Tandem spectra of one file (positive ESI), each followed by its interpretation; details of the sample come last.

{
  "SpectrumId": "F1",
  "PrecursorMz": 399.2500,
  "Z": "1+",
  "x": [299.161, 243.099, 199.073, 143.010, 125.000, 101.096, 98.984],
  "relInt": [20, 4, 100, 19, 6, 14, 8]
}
Neutral formula C18H39O7P ([M+H]+); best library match Tri(butoxyethyl)phosphate, SMILES C(COCCCC)OP(=O)(OCCOCCCC)OCCOCCCC. Compound class: Organic phosphoric acids and derivatives. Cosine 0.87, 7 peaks. Observed at 14.3 min.
Fragment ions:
- m/z 98.984 H4O4P+
- m/z 101.096 C6H13O+
- m/z 125.000 C2H6O4P+
- m/z 143.010 C2H8O5P+
- m/z 199.073 C6H16O5P+
- m/z 243.099 C8H20O6P+
- m/z 299.161 C12H28O6P+

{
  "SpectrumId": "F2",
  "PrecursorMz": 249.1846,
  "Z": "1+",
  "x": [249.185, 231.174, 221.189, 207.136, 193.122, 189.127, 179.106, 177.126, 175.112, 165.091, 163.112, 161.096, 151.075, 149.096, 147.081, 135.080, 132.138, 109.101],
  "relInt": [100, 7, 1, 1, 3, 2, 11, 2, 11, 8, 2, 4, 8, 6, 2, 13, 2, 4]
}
Likely formula C16H24O2 ([M+H]+, ion C16H25O2+). Observed at 14.4 min.
Fragment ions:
- m/z 109.101 C8H13+
- m/z 135.080 C9H11O+
- m/z 147.081 C10H11O+
- m/z 149.096 C10H13O+
- m/z 151.075 C9H11O2+ (loss of C7H14)
- m/z 161.096 C11H13O+ (loss of C5H12O)
- m/z 163.112 C11H15O+ (loss of C5H10O)
- m/z 165.091 C10H13O2+ (loss of C6H12)
- m/z 175.112 C12H15O+ (loss of C4H10O)
- m/z 177.126 C12H17O+ (loss of C4H8O)
- m/z 179.106 C11H15O2+ (loss of C5H10)
- m/z 189.127 C13H17O+ (loss of C3H8O)
- m/z 193.122 C12H17O2+ (loss of C4H8)
- m/z 221.189 C15H25O+ (loss of CO)
- m/z 231.174 C16H23O+ (loss of H2O)
- m/z 249.185 C16H25O2+ precursor

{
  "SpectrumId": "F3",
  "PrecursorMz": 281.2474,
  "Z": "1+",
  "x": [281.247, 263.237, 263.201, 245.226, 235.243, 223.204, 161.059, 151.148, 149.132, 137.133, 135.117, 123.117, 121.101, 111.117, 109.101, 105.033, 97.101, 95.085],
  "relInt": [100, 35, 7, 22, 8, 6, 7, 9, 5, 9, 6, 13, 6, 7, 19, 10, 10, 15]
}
Composition C18H33O2+; not identified further. Observed at 14.9 min.
Fragment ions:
- m/z 95.085 C7H11+
- m/z 97.101 C7H13+
- m/z 109.101 C8H13+
- m/z 111.117 C8H15+
- m/z 121.101 C9H13+
- m/z 123.117 C9H15+
- m/z 135.117 C10H15+
- m/z 137.133 C10H17+
- m/z 149.132 C11H17+
- m/z 151.148 C11H19+
- m/z 223.204 C15H27O+ (loss of C3H6O)
- m/z 235.243 C17H31+ (loss of CH2O2)
- m/z 245.226 C18H29+ (loss of 2 H2O)
- m/z 263.237 C18H31O+ (loss of H2O)
- m/z 281.247 C18H33O2+ precursor

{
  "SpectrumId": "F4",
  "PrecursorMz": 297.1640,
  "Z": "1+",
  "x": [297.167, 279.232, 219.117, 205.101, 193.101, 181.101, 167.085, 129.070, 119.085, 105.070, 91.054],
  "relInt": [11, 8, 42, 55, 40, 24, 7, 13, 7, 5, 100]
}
Composition C23H21+; not identified further. Observed at 15.2 min.
Fragment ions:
- m/z 91.054 C7H7+
- m/z 105.070 C8H9+
- m/z 119.085 C9H11+
- m/z 129.070 C10H9+
- m/z 167.085 C13H11+
- m/z 181.101 C14H13+
- m/z 193.101 C15H13+
- m/z 205.101 C16H13+ (loss of C7H8)
- m/z 219.117 C17H15+ (loss of C6H6)
- m/z 297.167 C23H21+ precursor

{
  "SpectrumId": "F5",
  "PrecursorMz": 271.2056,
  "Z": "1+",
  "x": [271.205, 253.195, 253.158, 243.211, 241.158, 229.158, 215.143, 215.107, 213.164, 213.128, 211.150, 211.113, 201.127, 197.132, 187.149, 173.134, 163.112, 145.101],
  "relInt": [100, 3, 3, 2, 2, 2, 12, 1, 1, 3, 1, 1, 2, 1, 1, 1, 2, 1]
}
Composition C19H27O+; not identified further. Observed at 15.5 min.
Fragment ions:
- m/z 145.101 C11H13+
- m/z 163.112 C11H15O+
- m/z 197.132 C15H17+ (loss of C4H10O)
- m/z 201.127 C14H17O+ (loss of C5H10)
- m/z 213.128 C15H17O+ (loss of C4H10)
- m/z 213.164 C16H21+ (loss of C3H6O)
- m/z 215.143 C15H19O+ (loss of C4H8)
- m/z 229.158 C16H21O+ (loss of C3H6)
- m/z 241.158 C17H21O+ (loss of C2H6)
- m/z 243.211 C18H27+ (loss of CO)
- m/z 253.195 C19H25+ (loss of H2O)
- m/z 271.205 C19H27O+ precursor

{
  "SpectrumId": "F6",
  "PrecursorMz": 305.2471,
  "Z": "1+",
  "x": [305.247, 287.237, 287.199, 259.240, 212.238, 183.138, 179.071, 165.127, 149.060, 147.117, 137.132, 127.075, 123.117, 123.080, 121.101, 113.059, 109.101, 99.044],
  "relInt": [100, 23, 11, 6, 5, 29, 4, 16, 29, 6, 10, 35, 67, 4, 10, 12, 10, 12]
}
Composition C20H33O2+; not identified further. Observed at 15.5 min.
Fragment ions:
- m/z 99.044 C5H7O2+
- m/z 109.101 C8H13+
- m/z 113.059 C6H9O2+
- m/z 121.101 C9H13+
- m/z 123.080 C8H11O+
- m/z 123.117 C9H15+
- m/z 127.075 C7H11O2+
- m/z 137.132 C10H17+
- m/z 147.117 C11H15+
- m/z 149.060 C9H9O2+
- m/z 165.127 C11H17O+
- m/z 183.138 C11H19O2+
- m/z 287.237 C20H31O+ (loss of H2O)
- m/z 305.247 C20H33O2+ precursor

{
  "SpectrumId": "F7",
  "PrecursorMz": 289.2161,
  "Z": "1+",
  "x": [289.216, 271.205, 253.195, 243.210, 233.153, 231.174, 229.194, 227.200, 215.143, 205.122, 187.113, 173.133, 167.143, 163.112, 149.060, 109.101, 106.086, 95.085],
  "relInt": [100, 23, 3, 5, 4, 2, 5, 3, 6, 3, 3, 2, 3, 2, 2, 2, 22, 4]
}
Composition C19H29O2+; not identified further. Observed at 14.4 min.
Fragment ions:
- m/z 95.085 C7H11+
- m/z 109.101 C8H13+
- m/z 149.060 C9H9O2+
- m/z 163.112 C11H15O+
- m/z 167.143 C11H19O+
- m/z 173.133 C13H17+
- m/z 205.122 C13H17O2+ (loss of C6H12)
- m/z 215.143 C15H19O+ (loss of C4H10O)
- m/z 229.194 C17H25+ (loss of C2H4O2)
- m/z 231.174 C16H23O+ (loss of C3H6O)
- m/z 233.153 C15H21O2+ (loss of C4H8)
- m/z 243.210 C18H27+ (loss of CH2O2)
- m/z 253.195 C19H25+ (loss of 2 H2O)
- m/z 271.205 C19H27O+ (loss of H2O)
- m/z 289.216 C19H29O2+ precursor

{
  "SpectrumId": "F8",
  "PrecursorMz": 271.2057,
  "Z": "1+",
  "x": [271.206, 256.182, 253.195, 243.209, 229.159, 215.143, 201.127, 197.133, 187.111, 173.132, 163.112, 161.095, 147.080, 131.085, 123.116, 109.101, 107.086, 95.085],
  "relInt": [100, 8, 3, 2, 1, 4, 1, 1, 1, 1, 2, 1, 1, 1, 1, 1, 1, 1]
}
Composition C19H27O+; not identified further. Observed at 14.5 min.
Fragment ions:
- m/z 95.085 C7H11+
- m/z 107.086 C8H11+
- m/z 109.101 C8H13+
- m/z 123.116 C9H15+
- m/z 131.085 C10H11+
- m/z 147.080 C10H11O+
- m/z 161.095 C11H13O+
- m/z 163.112 C11H15O+
- m/z 173.132 C13H17+ (loss of C6H10O)
- m/z 187.111 C13H15O+ (loss of C6H12)
- m/z 197.133 C15H17+ (loss of C4H10O)
- m/z 201.127 C14H17O+ (loss of C5H10)
- m/z 215.143 C15H19O+ (loss of C4H8)
- m/z 229.159 C16H21O+ (loss of C3H6)
- m/z 243.209 C18H27+ (loss of CO)
- m/z 253.195 C19H25+ (loss of H2O)
- m/z 256.182 C18H24O+•
- m/z 271.206 C19H27O+ precursor

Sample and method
Organism: Homo sapiens
Mass spectrometer: LTQ Orbitrap Velos
Study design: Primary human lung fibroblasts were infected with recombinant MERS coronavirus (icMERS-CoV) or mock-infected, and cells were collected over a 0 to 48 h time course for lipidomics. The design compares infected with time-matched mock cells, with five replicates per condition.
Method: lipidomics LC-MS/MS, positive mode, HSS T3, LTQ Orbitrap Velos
Material: primary lung fibroblasts
Treatment: icMERS-CoV infection
Time: 12 h
Title: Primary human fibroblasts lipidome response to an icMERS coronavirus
